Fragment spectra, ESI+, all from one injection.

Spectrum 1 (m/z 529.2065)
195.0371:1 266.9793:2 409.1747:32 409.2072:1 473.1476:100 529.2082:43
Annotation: Unknown. RT = 0.9 min

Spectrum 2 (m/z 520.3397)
60.0850:1 86.0982:3 104.1086:13 125.0005:5[C2H6O4P+] 166.0629:1 184.0739:55[C5H15NO4P+] 258.1109:2 337.2737:2[C21H37O3+] 443.2545:1 502.3293:22[C26H49NO6P+] 518.6957:2 520.3398:100[C26H51NO7P+ precursor]
Annotation: LPC 18:2, C26H50NO7P, [M+H]+; lysophosphatidylcholine by its class-specific fragments. RT = 1.3 min

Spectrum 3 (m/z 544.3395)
86.0983:2 104.1086:7 125.0008:2[C2H6O4P+] 166.0632:1 184.0739:32[C5H15NO4P+] 258.1107:1 485.2499:1 526.3315:11[C28H49NO6P+] 542.6180:1 544.3406:100[C28H51NO7P+ precursor]
Annotation: Lipid: LPC 20:4 (C28H50NO7P, [M+H]+). RT = 1.3 min

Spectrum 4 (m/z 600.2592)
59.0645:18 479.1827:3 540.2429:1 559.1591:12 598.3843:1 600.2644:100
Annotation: No confident match or formula. RT = 1.5 min

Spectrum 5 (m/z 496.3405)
60.0846:1 86.0987:4 104.1090:16 125.0007:6[C2H6O4P+] 166.0630:2[C5H13NO3P+] 184.0739:70[C5H15NO4P+] 258.1100:2[C8H21NO6P+] 313.2742:5[C19H37O3+] 419.2560:2[C21H40O6P+] 478.3290:26[C24H49NO6P+] 494.7704:3 496.3397:100[C24H51NO7P+ precursor]
Annotation: LPC 16:0, C24H50NO7P, [M+H]+ (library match). Compound class: lysophosphatidylcholine. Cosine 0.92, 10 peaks. RT = 1.6 min

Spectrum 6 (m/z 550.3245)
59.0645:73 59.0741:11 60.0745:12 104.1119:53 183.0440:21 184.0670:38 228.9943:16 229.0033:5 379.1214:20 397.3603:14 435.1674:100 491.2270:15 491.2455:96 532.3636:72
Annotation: Not annotated. RT = 2.0 min

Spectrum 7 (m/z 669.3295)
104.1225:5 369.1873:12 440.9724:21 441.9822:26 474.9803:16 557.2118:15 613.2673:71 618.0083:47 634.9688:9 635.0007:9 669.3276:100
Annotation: Unassigned. RT = 3.1 min

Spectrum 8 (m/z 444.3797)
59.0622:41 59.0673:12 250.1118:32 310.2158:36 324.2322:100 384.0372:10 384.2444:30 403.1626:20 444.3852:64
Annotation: No confident match or formula. RT = 3.3 min

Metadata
Sample origin: Homo sapiens
Material: plasma
Method: QTOF positive mode
Data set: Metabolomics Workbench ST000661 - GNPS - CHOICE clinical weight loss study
